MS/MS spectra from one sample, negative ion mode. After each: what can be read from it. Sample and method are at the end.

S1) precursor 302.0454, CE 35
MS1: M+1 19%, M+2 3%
S (> 50 %):
57.9754 [CNS-]
W (≤ 15 %):
151.0258, 96.9596, 101.9408, 149.8273, 238.0741, 276.8117
ID: Formula C10H13N3O6S ([M-H]-), rings plus double bonds: 6. No structure assigned. tR 2.3 min.

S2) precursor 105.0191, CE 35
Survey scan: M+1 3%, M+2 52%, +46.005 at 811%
S (> 50 %):
105.0190 [C3H5O4- precursor], 75.0085 [C2H3O3- loss of CH2O]
M (15–50 %):
59.0136 [C2H3O2- loss of CH2O2], 51.9946 [C3O-•]
ID: Ion formula C3H5O4-; adduct and structure open. (p = 0.92). tR 2.2 min.

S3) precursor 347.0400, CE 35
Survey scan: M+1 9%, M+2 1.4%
S (> 50 %):
78.9587 [O3P- metaphosphate]
M (15–50 %):
96.9693 [H2O4P- dihydrogen phosphate]
W (≤ 15 %):
347.0393 [C10H12N4O8P- precursor], 135.0308 [C5H3N4O- (piece *n1cnc2c(=O)[nH]cnc21)], 211.0012, 138.9797, 150.9800 [C3H4O5P-], 92.0251 [C4H2N3-], 151.1426, 263.1985, 210.2486, 198.0418
ID: C10H13N4O8P, seen as [M-H]-. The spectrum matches Inosine-5'-monophosphate, O=c1[nH]cnc2c1ncn2C1OC(COP(=O)(O)O)C(O)C1O (MSI level 2). Compound class: Nucleosides, nucleotides, and analogues / Purine nucleotides. tR 2.4 min.

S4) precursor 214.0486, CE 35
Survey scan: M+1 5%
S (> 50 %):
61.9880, 78.9587 [O3P-]
M (15–50 %):
151.0257, 140.0115 [C2H7NO4P- loss of C3H6O2]
W (≤ 15 %):
214.0484 [C5H13NO6P- precursor], 108.0198, 152.9955 [C3H6O5P- loss of C2H7NO], 130.0116, 153.8770
ID: Ion formula C5H13NO6P-; adduct and structure open. Class: Glycerophospholipids. (p = 0.98). tR 2.4 min.

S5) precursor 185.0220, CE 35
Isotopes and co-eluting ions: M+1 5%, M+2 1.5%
S (> 50 %):
78.9587 [O3P-], 116.9282
M (15–50 %):
110.9849 [CH4O4P- loss of C3H6O2], 73.0292 [C3H5O2-], 117.0191
W (≤ 15 %):
99.9254, 185.0219 [C4H10O6P- precursor], 116.0532, 107.1261, 89.0240, 169.1277, 66.0799
ID: Ion formula C4H10O6P-; adduct and structure open. Class: Organic phosphoric acids and derivatives. (p = 1.00). tR 2.2 min.

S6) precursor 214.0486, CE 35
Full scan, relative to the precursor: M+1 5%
S (> 50 %):
61.9880
M (15–50 %):
78.9587 [O3P-], 151.0257
W (≤ 15 %):
108.0200, 140.0114 [C2H7NO4P- loss of C3H6O2], 214.0483 [C5H13NO6P- precursor], 152.9953, 101.8969, 144.1574
ID: Ion formula C5H13NO6P-; adduct and structure open. Class: Glycerophospholipids. (p = 0.98). tR 2.3 min.

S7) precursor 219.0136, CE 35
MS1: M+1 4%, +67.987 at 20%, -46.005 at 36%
S (> 50 %):
151.0258 [C5H3N4O2- loss of CHNaO2]
M (15–50 %):
108.0201 [C4H2N3O-]
W (≤ 15 %):
149.9836, 149.9753, 150.0078, 154.9472, 149.9912 [C3HN3NaO3- loss of C3H3NO], 150.0002, 96.0103, 138.9730, 212.0286, 150.0162
ID: Ion formula C6H4N4NaO4-; adduct and structure open. This ion alone may not settle the call. (p = 0.97). tR 2.4 min.

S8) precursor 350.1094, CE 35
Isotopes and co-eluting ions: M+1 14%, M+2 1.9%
S (> 50 %):
87.0084 [C3H3O3-]
W (≤ 15 %):
98.0608 [C5H8NO-], 170.0455 [C7H8NO4-], 100.0402, 73.0292, 150.0417, 126.0556
ID: Likely formula C13H21NO10 ([M-H]-, ion C13H20NO10-). Class: Organooxygen compounds. (p = 0.97). tR 2.3 min.
Structure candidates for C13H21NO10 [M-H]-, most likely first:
N-Acetyl-9-O-acetylneuraminic acid, CC(=O)NC1C(O)CC(O)(C(=O)O)OC1C(O)C(O)COC(C)=O (47%)
7-O-Acetyl-N-acetylneuraminic acid, CC(=O)NC1C(O)CC(O)(C(=O)O)OC1C(OC(C)=O)C(O)CO (10%)
CC(=O)NC(C(O)CC(=O)C(=O)O)C(O)C(O)C(O)COC(C)=O (5%)
CC(=O)NC1C(O)CC(O)(C(=O)O)OC1C(O)C(CO)OC(C)=O (4%)
CC(=O)NC1C(OC(C)=O)CC(O)(C(=O)O)OC1C(O)C(O)CO (3%)
other (31%)

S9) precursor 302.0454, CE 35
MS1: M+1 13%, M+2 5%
S (> 50 %):
57.9753 [CNS-]
W (≤ 15 %):
151.0259, 101.9406, 65.9278, 108.0201, 78.8712
ID: Best formula C10H13N3O6S as [M-H]-; not identified further. tR 2.2 min.

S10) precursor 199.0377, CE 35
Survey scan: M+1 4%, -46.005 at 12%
S (> 50 %):
62.9638, 80.9744 [H2O3P-]
M (15–50 %):
78.9587 [O3P-], 114.9513, 199.0375 [C5H12O6P- precursor], 96.9693 [H2O4P-], 142.9464
W (≤ 15 %):
98.9565, 96.9408, 126.9514, 178.0758, 64.9317, 55.9053, 70.9055
ID: Ion formula C5H12O6P-; adduct and structure open. (p = 1.00). tR 2.3 min.

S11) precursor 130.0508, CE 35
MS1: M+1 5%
S (> 50 %):
61.9881, 88.0401 [C3H6NO2- loss of C2H2O]
W (≤ 15 %):
52.0358, 70.9487
ID: Ion formula C5H8NO3-; adduct and structure open. (p = 0.92). tR 2.3 min.

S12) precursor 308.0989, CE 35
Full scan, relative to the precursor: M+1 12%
S (> 50 %):
87.0084 [C3H3O3-]
W (≤ 15 %):
98.0608 [C5H8NO-], 170.0453 [C7H8NO4-], 61.9880, 59.0135 [C2H3O2-], 101.0820
ID: Ion formula C11H18NO9-; adduct and structure open. Class: Organooxygen compounds. (p = 1.00). tR 2.2 min.

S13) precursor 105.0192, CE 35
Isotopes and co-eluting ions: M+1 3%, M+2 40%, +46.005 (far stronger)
S (> 50 %):
105.0190 [C3H5O4- precursor], 75.0084 [C2H3O3- loss of CH2O]
M (15–50 %):
59.0136 [C2H3O2- loss of CH2O2], 72.9930 [C2HO3- loss of CH4O]
ID: Ion formula C3H5O4-; adduct and structure open. (p = 1.00). tR 2.3 min.

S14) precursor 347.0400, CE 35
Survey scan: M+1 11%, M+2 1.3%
S (> 50 %):
78.9587 [O3P- metaphosphate]
M (15–50 %):
96.9693 [H2O4P- dihydrogen phosphate], 347.0400 [C10H12N4O8P- precursor]
W (≤ 15 %):
135.0309 [C5H3N4O- (piece *n1cnc2c(=O)[nH]cnc21)], 211.0008 [C5H8O7P- (piece *C1OC(COP(=O)(O)O)C(O)C1O)], 150.9796 [C3H4O5P-], 138.9797, 92.0252 [C4H2N3-], 97.0384, 80.8677, 145.1228, 70.0088, 274.2079, 167.0469
ID: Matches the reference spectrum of Inosine-5'-monophosphate. Formula C10H13N4O8P, ion [M-H]-, structure O=c1[nH]cnc2c1ncn2C1OC(COP(=O)(O)O)C(O)C1O. Regioisomers cannot be ruled out by MS2. Compound class: Nucleosides, nucleotides, and analogues > Purine nucleotides. tR 2.3 min.

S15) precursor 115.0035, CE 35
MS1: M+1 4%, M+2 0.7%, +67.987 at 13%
S (> 50 %):
71.0135 [C3H3O2- loss of CO2]
M (15–50 %):
97.9311
W (≤ 15 %):
115.0035 [C4H3O4- precursor], 80.9253, 53.9148, 65.0916
ID: Likely formula C4H4O4 ([M-H]-, ion C4H3O4-). (p = 0.95). tR 2.4 min.
Structure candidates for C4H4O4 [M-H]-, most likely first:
Fumaric acid, O=C(O)C=CC(=O)O (33%)
3-hydroxy-4-oxobut-2-enoic acid, O=CC(O)=CC(=O)O (7%)
other (60%)

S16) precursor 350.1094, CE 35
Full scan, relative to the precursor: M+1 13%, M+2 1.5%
S (> 50 %):
87.0084 [C3H3O3-]
W (≤ 15 %):
98.0608 [C5H8NO-], 170.0454 [C7H8NO4-], 100.0402, 150.0420, 73.0292, 282.0845
ID: Likely formula C13H21NO10 ([M-H]-, ion C13H20NO10-). Class: Organooxygen compounds. (p = 0.97). tR 2.2 min.
Structure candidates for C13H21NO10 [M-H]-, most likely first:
N-Acetyl-9-O-acetylneuraminic acid, CC(=O)NC1C(O)CC(O)(C(=O)O)OC1C(O)C(O)COC(C)=O (47%)
7-O-Acetyl-N-acetylneuraminic acid, CC(=O)NC1C(O)CC(O)(C(=O)O)OC1C(OC(C)=O)C(O)CO (10%)
CC(=O)NC(C(O)CC(=O)C(=O)O)C(O)C(O)C(O)COC(C)=O (5%)
CC(=O)NC1C(O)CC(O)(C(=O)O)OC1C(O)C(CO)OC(C)=O (4%)
CC(=O)NC1C(OC(C)=O)CC(O)(C(=O)O)OC1C(O)C(O)CO (3%)
other (31%)

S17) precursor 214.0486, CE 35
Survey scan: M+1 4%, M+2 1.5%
S (> 50 %):
61.9880, 78.9587 [O3P-]
M (15–50 %):
151.0257, 140.0116 [C2H7NO4P- loss of C3H6O2]
W (≤ 15 %):
108.0200, 214.0482 [C5H13NO6P- precursor], 152.9954 [C3H6O5P- loss of C2H7NO], 177.9031, 58.0379, 85.9940
ID: Ion formula C5H13NO6P-; adduct and structure open. Class: Glycerophospholipids. (p = 0.98). tR 2.2 min.

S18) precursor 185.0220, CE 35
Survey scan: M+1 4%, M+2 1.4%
S (> 50 %):
78.9587 [O3P-], 110.9849 [CH4O4P- loss of C3H6O2]
M (15–50 %):
116.9282
W (≤ 15 %):
117.0190, 73.0292 [C3H5O2-], 185.0216 [C4H10O6P- precursor], 99.9255, 152.9955, 61.9711, 150.1797, 160.8342
ID: Ion formula C4H10O6P-; adduct and structure open. Class: Organic phosphoric acids and derivatives. (p = 1.00). tR 2.1 min.

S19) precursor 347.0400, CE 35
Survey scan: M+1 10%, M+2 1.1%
S (> 50 %):
78.9587 [O3P- metaphosphate]
M (15–50 %):
96.9693 [H2O4P- dihydrogen phosphate], 347.0389 [C10H12N4O8P- precursor], 135.0309 [C5H3N4O- (piece *n1cnc2c(=O)[nH]cnc21)]
W (≤ 15 %):
211.0012, 150.9800 [C3H4O5P-], 92.0251 [C4H2N3-], 103.9460, 84.1116, 222.1285, 102.1156, 136.9659, 59.0337
ID: Level 2: Inosine-5'-monophosphate | C10H13N4O8P | [M-H]- | O=c1[nH]cnc2c1ncn2C1OC(COP(=O)(O)O)C(O)C1O Isomers are not excluded. Class: Nucleosides, nucleotides, and analogues > Purine nucleotides. tR 2.2 min.

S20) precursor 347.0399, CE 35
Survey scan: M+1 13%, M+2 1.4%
S (> 50 %):
78.9587 [O3P- metaphosphate]
M (15–50 %):
96.9693 [H2O4P- dihydrogen phosphate], 135.0309 [C5H3N4O- (piece *n1cnc2c(=O)[nH]cnc21)]
W (≤ 15 %):
347.0392 [C10H12N4O8P- precursor], 211.0009 [C5H8O7P- (piece *C1OC(COP(=O)(O)O)C(O)C1O)], 150.9799 [C3H4O5P-], 92.0251 [C4H2N3-], 121.8862, 110.9501, 66.9310
ID: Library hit: Inosine-5'-monophosphate; C10H13N4O8P; [M-H]-; C1(COP(=O)(O)O)OC(n2cnc3c(=O)[nH]cnc32)C(O)C1O. (Purine nucleotides). tR 2.1 min.

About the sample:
Source: Homo sapiens
Acquired on: Thermo Fusion Tribrid Orbitrap
Preparation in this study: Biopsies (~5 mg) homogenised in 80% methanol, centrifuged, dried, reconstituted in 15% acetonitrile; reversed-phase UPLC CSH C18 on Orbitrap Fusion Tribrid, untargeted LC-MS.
Material: colon biopsy
Clinical group: non-IBD control
Treatment: none (non-IBD control)
Sample: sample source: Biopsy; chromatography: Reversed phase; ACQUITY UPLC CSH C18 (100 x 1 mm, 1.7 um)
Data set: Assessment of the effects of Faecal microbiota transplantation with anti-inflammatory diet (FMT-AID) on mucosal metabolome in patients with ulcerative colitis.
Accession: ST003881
